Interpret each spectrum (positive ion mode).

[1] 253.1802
235.1697,54% (C15H23O2+ (H2O lost))
217.1592,45% (C15H21O+ (2 H2O lost))
199.1485,35% (C15H19+ (3 H2O lost))
193.1226,23% (C12H17O2+ (C3H8O lost))
175.1484,28% (C13H19+ (C2H6O3 lost))
159.1172,36% (C12H15+ (C3H10O3 lost))
133.1016,22% (C10H13+)
121.1016,100% (C9H13+)
119.0860,23% (C9H11+)
107.0861,33% (C8H11+)
105.0705,17% (C8H9+)
95.0862,31% (C7H11+)
93.0706,30% (C7H9+)
81.0706,27% (C6H9+)
Result: Composition C15H25O3+; not identified further. It comes off at 4.9 min.

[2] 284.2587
284.2610,33% (C17H34NO2+ precursor)
267.2310,34%
249.2217,44% (C17H29O+ (H2O + NH3 lost))
243.1357,56%
231.2109,52% (C17H27+ (2 H2O + NH3 lost))
141.1276,90% (C9H17O+)
133.1013,31% (C10H13+)
123.1172,52% (C9H15+)
109.1018,50% (C8H13+)
97.1019,52% (C7H13+)
95.0862,77% (C7H11+)
93.0706,26% (C7H9+)
83.0862,45% (C6H11+)
81.0707,100% (C6H9+)
Result: Composition C17H34NO2+; not identified further. It comes off at 6.0 min.

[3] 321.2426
303.1956,10%
289.2162,49% (C19H29O2+ (CH4O lost))
261.2216,10% (C18H29O+ (C2H4O2 lost))
219.1384,100% (C14H19O2+)
205.1231,10% (C13H17O2+)
184.8899,12%
165.1273,15% (C11H17O+)
163.1121,8% (C11H15O+)
121.1015,8% (C9H13+)
109.0656,15% (C7H9O+)
107.0861,10% (C8H11+)
105.0706,10% (C8H9+)
95.0862,10% (C7H11+)
81.0707,12% (C6H9+)
Result: Composition C20H33O3+; not identified further. It comes off at 5.8 min.

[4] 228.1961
228.1959,12% (C13H26NO2+ precursor)
193.1589,28% (C13H21O+ (H2O + NH3 lost))
175.1483,75% (C13H19+ (2 H2O + NH3 lost))
151.1482,12% (C11H19+ (C2H7NO2 lost))
147.1170,13% (C11H15+ (C2H11NO2 lost))
133.1014,23% (C10H13+ (C3H13NO2 lost))
119.0859,19% (C9H11+)
111.0808,11% (C7H11O+)
109.1016,63% (C8H13+)
97.1017,28% (C7H13+)
95.0861,100% (C7H11+)
93.0705,13% (C7H9+)
83.0862,36% (C6H11+)
81.0706,42% (C6H9+)
Result: Composition C13H26NO2+; not identified further. Likely class: Fatty Acyls. It comes off at 5.1 min.

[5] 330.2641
295.2271,30% (C18H31O3+ (H2O + NH3 lost))
277.2165,50% (C18H29O2+ (2 H2O + NH3 lost))
271.2271,8% (C16H31O3+ (C2H5NO lost))
253.2166,4% (C16H29O2+ (C2H7NO2 lost))
235.2060,5% (C16H27O+ (C2H9NO3 lost))
215.1645,13% (C12H23O3+)
197.1540,33% (C12H21O2+)
179.1434,4%
161.1328,9% (C12H17+)
133.1014,3%
121.1016,7% (C9H13+)
99.0810,100% (C6H11O+)
95.0862,9% (C7H11+)
81.0706,7% (C6H9+)
Result: Composition C18H36NO4+; not identified further. It comes off at 5.8 min.

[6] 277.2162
277.2170,100% (C18H29O2+ precursor)
163.1119,24% (C11H15O+)
151.1116,20% (C10H15O+)
149.0963,38% (C10H13O+)
149.0238,40%
135.1170,27% (C10H15+)
131.0858,78% (C10H11+)
121.1016,38% (C9H13+)
107.0860,71% (C8H11+)
105.0704,68% (C8H9+)
93.0705,57% (C7H9+)
91.0549,29% (C7H7+)
81.0708,24% (C6H9+)
79.0550,32% (C6H7+)
Result: Composition C18H29O2+; not identified further. It comes off at 5.1 min.

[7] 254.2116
254.2120,100% (C15H28NO2+ precursor)
236.2011,17% (C15H26NO+ (H2O lost))
208.2064,50% (C14H26N+ (CH2O2 lost))
191.1797,15% (C14H23+ (CH5NO2 lost))
166.1593,10% (C11H20N+ (C4H8O2 lost))
152.1436,16% (C10H18N+)
138.1280,13% (C9H16N+)
135.1171,19% (C10H15+)
121.1016,19% (C9H13+)
109.1017,24% (C8H13+)
107.0861,10% (C8H11+)
95.0862,34% (C7H11+)
83.0863,14% (C6H11+)
81.0706,21% (C6H9+)
Result: Composition C15H28NO2+; not identified further. It comes off at 4.8 min.

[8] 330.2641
277.2165,100% (C18H29O2+ (2 H2O + NH3 lost))
189.1124,46% (C9H17O4+)
179.1432,37% (C12H19O+)
171.1022,20% (C9H15O3+)
163.1120,26% (C11H15O+)
161.1327,41% (C12H17+)
151.1120,57% (C10H15O+)
125.0965,48% (C8H13O+)
99.0810,61% (C6H11O+)
98.9847,84%
97.1018,41% (C7H13+)
95.0861,23% (C7H11+)
83.0862,18% (C6H11+)
81.0706,24% (C6H9+)
Result: C18H36NO4+; most likely C18H32O4 as [M+NH4]+. No structure assigned. It comes off at 5.1 min.

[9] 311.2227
293.2114,81% (C18H29O3+ (H2O lost))
275.2005,43% (C18H27O2+ (2 H2O lost))
199.0733,49%
155.1068,43% (C9H15O2+)
151.1120,27% (C10H15O+)
139.1120,46% (C9H15O+)
137.0963,28% (C9H13O+)
133.1015,26% (C10H13+)
119.0861,31% (C9H11+)
109.1018,46% (C8H13+)
103.0760,100% (C5H11O2+)
95.0863,49% (C7H11+)
93.0706,36% (C7H9+)
81.0707,24% (C6H9+)
Result: Composition C18H31O4+; not identified further. It comes off at 5.0 min.

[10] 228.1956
228.1960,10% (C13H26NO2+ precursor)
193.1591,24% (C13H21O+ (H2O + NH3 lost))
175.1484,62% (C13H19+ (2 H2O + NH3 lost))
151.1485,9% (C11H19+ (C2H7NO2 lost))
147.1171,12% (C11H15+ (C2H11NO2 lost))
137.0963,9%
133.1014,21% (C10H13+ (C3H13NO2 lost))
119.0860,18% (C9H11+)
109.1017,59% (C8H13+)
97.1018,27% (C7H13+)
95.0862,100% (C7H11+)
93.0705,13% (C7H9+)
83.0862,33% (C6H11+)
81.0706,42% (C6H9+)
Result: Composition C13H26NO2+; not identified further. It comes off at 4.7 min.

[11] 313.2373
295.2271,9% (C18H31O3+ (H2O lost))
277.2165,34% (C18H29O2+ (2 H2O lost))
271.2270,5% (C16H31O3+ (C2H2O lost))
215.1643,10% (C12H23O3+ (C6H10O lost))
197.1539,75% (C12H21O2+)
161.1327,10% (C12H17+)
135.1171,5% (C10H15+)
133.1014,5% (C10H13+)
121.1016,9% (C9H13+)
109.1017,5% (C8H13+)
99.0810,100% (C6H11O+)
95.0862,14% (C7H11+)
93.0705,5% (C7H9+)
81.0706,11% (C6H9+)
Result: Composition C18H33O4+; not identified further. It comes off at 5.8 min.

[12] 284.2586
267.1955,34%
266.2493,15% (C17H32NO+ (H2O lost))
266.2202,13%
249.1852,18%
193.1237,20%
175.1124,21%
153.0914,19% (C9H13O2+)
128.1074,100% (C7H14NO+)
123.1171,19% (C9H15+)
111.1174,14% (C8H15+)
109.1016,26% (C8H13+)
97.1017,13% (C7H13+)
95.0861,26% (C7H11+)
81.0706,70% (C6H9+)
Result: Composition C17H34NO2+; not identified further. It comes off at 5.5 min.

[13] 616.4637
291.2176,3%
233.1752,17% (C12H25O4+)
175.1332,41% (C9H19O3+)
117.0914,100% (C6H13O2+)
115.0758,13% (C6H11O2+)
101.0966,3%
99.0810,4% (C6H11O+)
Result: PPG (10), CC(O)COC(C)COC(C)COC(C)COC(C)COC(C)COC(C)COC(C)COC(C)COC(C)CO or a close isomer (C30H62O11, [M+NH4]+). It comes off at 5.0 min.
Ranked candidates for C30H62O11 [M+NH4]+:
  PPG (10), CC(O)COC(C)COC(C)COC(C)COC(C)COC(C)COC(C)COC(C)COC(C)COC(C)CO, p=0.42
  CC(O)COC(C)COC(C)COC(C)COC(C)COCC(C)OCC(C)OCC(C)OCC(C)OCC(C)O, p=0.10
  other, p=0.48

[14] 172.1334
155.1068,17% (C9H15O2+ (NH3 lost))
148.9769,5%
137.0964,6% (C9H13O+ (H2O + NH3 lost))
130.9669,8%
119.0858,7% (C9H11+ (2 H2O + NH3 lost))
111.0810,3%
109.1017,100% (C8H13+ (CH5NO2 lost))
95.0862,7% (C7H11+ (C2H7NO2 lost))
91.0549,3%
83.0864,4% (C6H11+ (C3H7NO2 lost))
81.0706,6% (C6H9+ (C3H9NO2 lost))
Result: C9H18NO2+; most likely C9H14O2 as [M+NH4]+. No structure assigned. It comes off at 6.0 min.

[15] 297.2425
297.2414,12% (C18H33O3+ precursor)
187.1335,15% (C10H19O3+)
169.1225,32% (C10H17O2+)
151.1120,100% (C10H15O+)
135.1169,10% (C10H15+)
133.1014,74% (C10H13+)
123.1172,14% (C9H15+)
111.1173,47% (C8H15+)
109.1016,50% (C8H13+)
107.0861,22% (C8H11+)
95.0860,10% (C7H11+)
93.0704,17% (C7H9+)
91.0548,12% (C7H7+)
81.0707,16% (C6H9+)
Result: Composition C18H33O3+; not identified further. It comes off at 5.4 min.

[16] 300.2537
300.2531,18% (C17H34NO3+ precursor)
282.2430,100% (C17H32NO2+ (H2O lost))
254.2481,21% (C16H32NO+ (CH2O2 lost))
153.0911,6% (C9H13O2+)
135.0805,4%
130.1593,79% (C8H20N+)
128.1437,9% (C8H18N+)
125.0964,7% (C8H13O+)
107.0861,8% (C8H11+)
Result: C17H34NO3+; most likely C17H33NO3 as [M+H]+. No structure assigned. Likely class: Fatty Acyls. It comes off at 5.4 min.
Ranked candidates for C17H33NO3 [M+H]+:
  9-(octylamino)-9-oxononanoic acid, CCCCCCCCNC(=O)CCCCCCCC(=O)O, p=0.30
  CCCCN(CCCC)C(=O)CCCCCCCC(=O)O (in silico), p=0.09
  other, p=0.61

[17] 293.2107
293.2118,30% (C18H29O3+ precursor)
275.2008,100% (C18H27O2+ (H2O lost))
149.0963,54% (C10H13O+)
147.1171,24% (C11H15+)
133.1014,29% (C10H13+)
125.0964,21% (C8H13O+)
119.0860,25% (C9H11+)
107.0861,37% (C8H11+)
107.0497,46% (C7H7O+)
105.0705,23% (C8H9+)
95.0498,38% (C6H7O+)
93.0705,27% (C7H9+)
81.0706,25% (C6H9+)
79.0550,28% (C6H7+)
Result: Composition C18H29O3+; not identified further. It comes off at 5.0 min.

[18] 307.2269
307.2267,24% (C19H31O3+ precursor)
289.2165,100% (C19H29O2+ (H2O lost))
261.2217,20% (C18H29O+ (CH2O2 lost))
251.1647,6% (C15H23O3+ (C4H8 lost))
177.1277,6% (C12H17O+)
165.1277,9% (C11H17O+)
163.1121,7% (C11H15O+)
119.0876,6%
109.0670,11%
107.0877,8%
105.0720,7%
95.0877,6%
93.0721,6%
81.0721,6%
Result: Composition C19H31O3+; not identified further. It comes off at 4.9 min.

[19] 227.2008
191.1796,52% (C14H23+ (2 H2O lost))
151.1483,68% (C11H19+ (C3H8O2 lost))
149.1327,41% (C11H17+ (C3H10O2 lost))
135.1171,45%
125.0600,22%
123.1172,50% (C9H15+)
121.1016,53% (C9H13+)
109.1017,100% (C8H13+)
107.0861,44% (C8H11+)
95.0861,88% (C7H11+)
93.0705,18% (C7H9+)
85.0655,18% (C5H9O+)
83.0862,23% (C6H11+)
81.0706,33% (C6H9+)
Result: Composition C14H27O2+; not identified further. It comes off at 5.4 min.

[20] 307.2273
307.2264,15% (C19H31O3+ precursor)
289.2162,100% (C19H29O2+ (H2O lost))
261.2222,28% (C18H29O+ (CH2O2 lost))
177.1277,25% (C12H17O+)
165.1275,11% (C11H17O+)
163.1122,13% (C11H15O+)
161.1325,10% (C12H17+)
135.0806,10% (C9H11O+)
133.1016,9% (C10H13+)
121.0654,12% (C8H9O+)
119.0860,12% (C9H11+)
107.0860,13% (C8H11+)
105.0704,11% (C8H9+)
95.0860,9% (C7H11+)
Result: Composition C19H31O3+; not identified further. It comes off at 5.3 min.

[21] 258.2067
226.1805,100% (C13H24NO2+ (CH4O lost))
208.1700,12% (C13H22NO+ (CH6O2 lost))
198.1857,4%
181.1591,10% (C12H21O+ (C2H7NO2 lost))
180.1750,24% (C12H22N+ (C2H6O3 lost))
173.1329,8% (C13H17+ (CH11NO3 lost))
163.1484,20% (C12H19+ (C2H9NO3 lost))
121.1015,6% (C9H13+)
107.0860,8% (C8H11+)
97.1017,5% (C7H13+)
95.0862,8% (C7H11+)
93.0704,5% (C7H9+)
83.0863,8% (C6H11+)
81.0707,10% (C6H9+)
Result: Composition C14H28NO3+; not identified further. Likely class: Fatty Acyls. It comes off at 5.0 min.

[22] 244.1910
226.1808,8% (C13H24NO2+ (H2O lost))
212.1648,100% (C12H22NO2+ (CH4O lost))
209.1541,10% (C13H21O2+ (H2O + NH3 lost))
194.1539,9% (C12H20NO+ (CH6O2 lost))
184.1702,6% (C11H22NO+ (C2H4O2 lost))
167.1430,16% (C11H19O+ (C2H7NO2 lost))
166.1593,24% (C11H20N+ (C2H6O3 lost))
149.1328,35% (C11H17+ (C2H9NO3 lost))
121.1017,6% (C9H13+)
107.0858,7% (C8H11+)
95.0863,6% (C7H11+)
93.0704,11% (C7H9+)
83.0863,10% (C6H11+)
81.0705,11% (C6H9+)
Result: Composition C13H26NO3+; not identified further. Likely class: Fatty Acyls. It comes off at 4.7 min.

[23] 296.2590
296.2610,18% (C18H34NO2+ precursor)
279.2321,96% (C18H31O2+ (NH3 lost))
261.2214,15% (C18H29O+ (H2O + NH3 lost))
169.1224,55% (C10H17O2+)
153.1272,19% (C10H17O+)
135.1174,36% (C10H15+)
127.1121,100% (C8H15O+)
123.1171,18% (C9H15+)
119.0858,15% (C9H11+)
109.1016,53% (C8H13+)
107.0861,16% (C8H11+)
95.0862,52% (C7H11+)
93.0705,18% (C7H9+)
81.0706,50% (C6H9+)
Result: Composition C18H34NO2+; not identified further. It comes off at 6.0 min.

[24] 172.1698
172.1698,100% (C10H22NO+ precursor)
148.9772,3%
130.9667,3%
130.1593,2% (C8H20N+ (C2H2O lost))
130.1227,1%
116.1075,5% (C6H14NO+ (C4H8 lost))
109.1017,4% (C8H13+ (C2H9NO lost))
107.9508,1%
102.0919,11% (C5H12NO+ (C5H10 lost))
100.0761,1% (C5H10NO+ (C5H12 lost))
95.0861,1% (C7H11+ (C3H11NO lost))
89.9404,1%
88.0764,21% (C4H10NO+ (C6H12 lost))
85.1017,1%
Result: C10H22NO+; most likely C10H21NO as [M+H]+. No structure assigned. It comes off at 5.0 min.
Ranked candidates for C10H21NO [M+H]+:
  Decanamide, CCCCCCCCCC(N)=O, p=0.12
  N,N-Dimethyloctanamide, CCCCCCCC(=O)N(C)C, p=0.07
  other, p=0.81

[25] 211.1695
211.1695,72% (C13H23O2+ precursor)
165.1640,30% (C12H21+ (CH2O2 lost))
141.0913,24% (C8H13O2+ (C5H10 lost))
127.0757,14% (C7H11O2+ (C6H12 lost))
123.1172,24% (C9H15+ (C4H8O2 lost))
123.0808,59% (C8H11O+ (C5H12O lost))
109.1017,60% (C8H13+)
109.0652,12% (C7H9O+)
99.0810,12% (C6H11O+)
97.1018,27% (C7H13+)
95.0862,100% (C7H11+)
85.1019,11% (C6H13+)
83.0863,18% (C6H11+)
81.0706,18% (C6H9+)
Result: C13H23O2+; most likely C13H22O2 as [M+H]+. No structure assigned. It comes off at 5.8 min.

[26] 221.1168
221.1148,16%
203.1070,100% (C13H15O2+ (H2O lost))
175.1119,5% (C12H15O+ (CH2O2 lost))
174.0679,5%
165.0552,4%
161.0962,4%
161.0598,16% (C10H9O2+ (C3H8O lost))
133.1016,3%
133.0652,6% (C9H9O+ (C4H8O2 lost))
119.0861,4%
105.0705,4% (C8H9+)
97.0654,5% (C6H9O+)
Result: C13H17O3+; most likely C13H16O3 as [M+H]+. No structure assigned. It comes off at 5.2 min.

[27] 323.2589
323.2553,26%
305.2114,40%
187.1326,40%
169.1224,37% (C10H17O2+)
163.1117,20% (C11H15O+)
151.1119,80% (C10H15O+)
137.1326,93% (C10H17+)
133.1014,61% (C10H13+)
109.1013,29% (C8H13+)
109.0653,18% (C7H9O+)
107.0861,16% (C8H11+)
95.0862,50% (C7H11+)
93.0704,29% (C7H9+)
81.0707,100% (C6H9+)
Result: C20H35O3+; most likely C20H34O3 as [M+H]+. No structure assigned. Likely class: Prenol lipids. It comes off at 5.5 min.

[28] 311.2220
293.2113,100% (C18H29O3+ (H2O lost))
275.2006,34% (C18H27O2+ (2 H2O lost))
177.1278,18% (C12H17O+)
155.1071,17% (C9H15O2+)
151.1121,34% (C10H15O+)
139.1121,34% (C9H15O+)
133.1015,16% (C10H13+)
119.0859,19% (C9H11+)
109.1018,30% (C8H13+)
107.0861,19% (C8H11+)
99.0811,29% (C6H11O+)
95.0862,31% (C7H11+)
93.0707,22% (C7H9+)
81.0706,18% (C6H9+)
Result: Composition C18H31O4+; not identified further. It comes off at 4.6 min.

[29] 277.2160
277.2159,100% (C18H29O2+ precursor)
235.2059,25% (C16H27O+ (C2H2O lost))
203.0892,25%
189.0736,28%
151.1120,39% (C10H15O+)
135.1171,17% (C10H15+)
121.1015,18% (C9H13+)
109.1017,18% (C8H13+)
109.0652,16% (C7H9O+)
107.0861,24% (C8H11+)
95.0862,29% (C7H11+)
93.0705,27% (C7H9+)
81.0706,40% (C6H9+)
79.0549,15% (C6H7+)
Result: Composition C18H29O2+; not identified further. It comes off at 5.8 min.

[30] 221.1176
221.1174,17% (C13H17O3+ precursor)
203.1069,100% (C13H15O2+ (H2O lost))
175.1119,4% (C12H15O+ (CH2O2 lost))
174.0677,5%
161.0600,13% (C10H9O2+ (C3H8O lost))
133.0650,5% (C9H9O+ (C4H8O2 lost))
105.0706,5% (C8H9+)
97.0654,3%
Result: C13H17O3+; most likely C13H16O3 as [M+H]+. No structure assigned. It comes off at 5.6 min.

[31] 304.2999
304.3001,100% (C21H38N+ precursor)
287.1664,2%
212.2375,27% (C14H30N+ (C7H8 lost))
154.1231,2%
133.1013,3% (C10H13+)
95.0863,2%
93.0705,3% (C7H9+)
91.0548,46% (C7H7+)
Result: Benzododecinium, CCCCCCCCCCCC[N+](C)(C)Cc1ccccc1 or a close isomer (C21H38N, [M]+). Likely class: Benzene and substituted derivatives. It comes off at 5.2 min.
Ranked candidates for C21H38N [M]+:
  Benzododecinium, CCCCCCCCCCCC[N+](C)(C)Cc1ccccc1, p=0.95
  other, p=0.05

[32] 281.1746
267.1595,36% (C15H23O4+ (CH2 lost))
249.1488,100% (C15H21O3+ (CH4O lost))
231.1398,3%
221.1538,5% (C14H21O2+ (C2H4O2 lost))
205.1226,67% (C13H17O2+ (C3H8O2 lost))
193.1595,6% (C13H21O+ (C3H4O3 lost))
179.1069,13% (C11H15O2+)
163.0756,8% (C10H11O2+)
137.0964,7% (C9H13O+)
137.0598,5% (C8H9O2+)
109.1020,4% (C8H13+)
95.0861,7% (C7H11+)
85.0655,13% (C5H9O+)
81.0710,3%
Result: C16H25O4+; most likely C16H24O4 as [M+H]+. No structure assigned. It comes off at 5.9 min.

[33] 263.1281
263.1284,13% (C15H19O4+ precursor)
245.1535,8%
245.1176,60% (C15H17O3+ (H2O lost))
227.1070,30% (C15H15O2+ (2 H2O lost))
217.1226,37% (C14H17O2+ (CH2O2 lost))
203.1070,100% (C13H15O2+ (C2H4O2 lost))
201.0910,10% (C13H13O2+ (C2H6O2 lost))
199.1127,8% (C14H15O+ (CH2O2 + H2O lost))
189.0913,21% (C12H13O2+ (C3H6O2 lost))
175.1120,12% (C12H15O+ (C3H4O3 lost))
175.0753,10% (C11H11O2+ (C4H8O2 lost))
171.1173,8% (C13H15+ (C2H4O4 lost))
151.0757,15% (C9H11O2+)
135.0803,8% (C9H11O+)
Result: Composition C15H19O4+; not identified further. It comes off at 4.7 min.

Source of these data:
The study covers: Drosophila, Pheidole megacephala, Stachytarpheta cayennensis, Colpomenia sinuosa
Acquired on: Q Exactive
Method: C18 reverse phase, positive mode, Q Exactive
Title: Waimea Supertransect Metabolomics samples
